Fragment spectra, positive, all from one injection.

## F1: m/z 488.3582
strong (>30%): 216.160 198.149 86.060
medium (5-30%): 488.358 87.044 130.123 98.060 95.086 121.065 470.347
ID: Ion formula probably C26H50NO7+. Estimated probability 0.74. tR 570 s.
Peak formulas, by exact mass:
  86.060 C4H8NO+
  87.044 C4H7O2+
  95.086 C7H11+
  98.060 C5H8NO+
  121.065 C8H9O+
  130.123 C7H16NO+
  198.149 C11H20NO2+
  216.160 C11H22NO3+
  470.347 C26H48NO6+ loss of H2O
  488.358 C26H50NO7+ precursor

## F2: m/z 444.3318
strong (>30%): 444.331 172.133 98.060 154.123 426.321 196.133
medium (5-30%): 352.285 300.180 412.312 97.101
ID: Ion formula probably C24H46NO6+. Estimated probability 0.70. tR 575 s.
Peak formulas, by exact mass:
  97.101 C7H13+
  98.060 C5H8NO+
  154.123 C9H16NO+
  172.133 C9H18NO2+
  196.133 C11H18NO2+
  300.180 C15H26NO5+
  352.285 C21H38NO3+ loss of C3H8O3
  426.321 C24H44NO5+ loss of H2O
  444.331 C24H46NO6+ precursor

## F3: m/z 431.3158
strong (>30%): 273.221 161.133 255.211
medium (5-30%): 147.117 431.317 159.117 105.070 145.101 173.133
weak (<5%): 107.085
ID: Likely formula C27H42O4 ([M+H]+, ion C27H43O4+). Likely class: Steroids and steroid derivatives. Estimated probability 0.94. tR 581 s.
Peak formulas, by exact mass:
  105.070 C8H9+
  107.085 C8H11+
  145.101 C11H13+
  147.117 C11H15+
  159.117 C12H15+
  161.133 C12H17+
  173.133 C13H17+
  255.211 C19H27+
  273.221 C19H29O+
  431.317 C27H43O4+ precursor

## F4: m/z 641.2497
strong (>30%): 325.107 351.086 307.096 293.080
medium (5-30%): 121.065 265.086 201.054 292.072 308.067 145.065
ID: Likely formula C36H36N2O9 ([M+H]+, ion C36H37N2O9+). Likely class: 2-arylbenzofuran flavonoids. Estimated probability 0.99. tR 571 s.
Peak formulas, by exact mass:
  121.065 C8H9O+
  145.065 C10H9O+
  201.054 C12H9O3+
  265.086 C17H13O3+
  292.072 C18H12O4+•
  293.080 C18H13O4+
  307.096 C19H15O4+
  308.067 C18H12O5+•
  325.107 C19H17O5+
  351.086 C20H15O6+
Structure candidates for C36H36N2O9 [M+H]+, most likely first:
  COc1cc(C2Oc3c(OC)cc(C=CC(=O)NCC(O)c4ccc(O)cc4)cc3C2C(=O)NCCc2ccc(O)cc2)ccc1O (in silico) (0.06)
  COc1cc(C2Oc3c(OC)cc(C=CC(=O)NCCc4ccc(O)cc4)cc3C2C(=O)NCC(O)c2ccc(O)cc2)ccc1O (in silico) (0.06)
  not listed (0.88)

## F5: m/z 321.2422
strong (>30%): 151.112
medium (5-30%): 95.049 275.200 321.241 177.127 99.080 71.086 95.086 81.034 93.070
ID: Composition C20H33O3+; not identified further. Estimated probability 1.00. tR 579 s.
Peak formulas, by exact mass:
  71.086 C5H11+
  81.034 C5H5O+
  93.070 C7H9+
  95.049 C6H7O+
  95.086 C7H11+
  99.080 C6H11O+
  151.112 C10H15O+
  177.127 C12H17O+
  275.200 C18H27O2+ loss of C2H6O
  321.241 C20H33O3+ precursor

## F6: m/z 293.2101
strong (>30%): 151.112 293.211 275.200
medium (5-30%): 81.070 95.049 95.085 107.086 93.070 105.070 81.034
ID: Composition C18H29O3+; not identified further. Estimated probability 1.00. tR 588 s.
Peak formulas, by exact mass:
  81.034 C5H5O+
  81.070 C6H9+
  93.070 C7H9+
  95.049 C6H7O+
  95.085 C7H11+
  105.070 C8H9+
  107.086 C8H11+
  151.112 C10H15O+
  275.200 C18H27O2+ loss of H2O
  293.211 C18H29O3+ precursor

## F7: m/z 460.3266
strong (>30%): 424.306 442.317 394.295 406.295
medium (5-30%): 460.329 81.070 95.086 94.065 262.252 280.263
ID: Composition C24H46NO7+; not identified further. Estimated probability 0.96. tR 585 s.
Peak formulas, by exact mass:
  81.070 C6H9+
  94.065 C6H8N+
  95.086 C7H11+
  262.252 C18H32N+
  280.263 C18H34NO+
  394.295 C23H40NO4+ loss of CH6O3
  406.295 C24H40NO4+ loss of 3 H2O
  424.306 C24H42NO5+ loss of 2 H2O
  442.317 C24H44NO6+ loss of H2O
  460.329 C24H46NO7+ precursor

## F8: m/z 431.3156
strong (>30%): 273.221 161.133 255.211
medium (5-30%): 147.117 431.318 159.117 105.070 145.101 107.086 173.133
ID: Composition C27H43O4+; not identified further. Likely class: Steroids and steroid derivatives. Estimated probability 1.00. tR 572 s.
Peak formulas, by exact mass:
  105.070 C8H9+
  107.086 C8H11+
  145.101 C11H13+
  147.117 C11H15+
  159.117 C12H15+
  161.133 C12H17+
  173.133 C13H17+
  255.211 C19H27+
  273.221 C19H29O+
  431.318 C27H43O4+ precursor

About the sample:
Organism: Solanum lycopersicum
MS platform: Q Exactive
Study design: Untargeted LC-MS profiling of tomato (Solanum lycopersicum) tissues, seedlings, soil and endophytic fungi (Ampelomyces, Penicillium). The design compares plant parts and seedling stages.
Extract: methanol-water (1:1)
Method: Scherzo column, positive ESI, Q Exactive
Material: Roots
Study: Tomato Endophyte Positive Mode
Tags: Tomato, Endophyte
Accession: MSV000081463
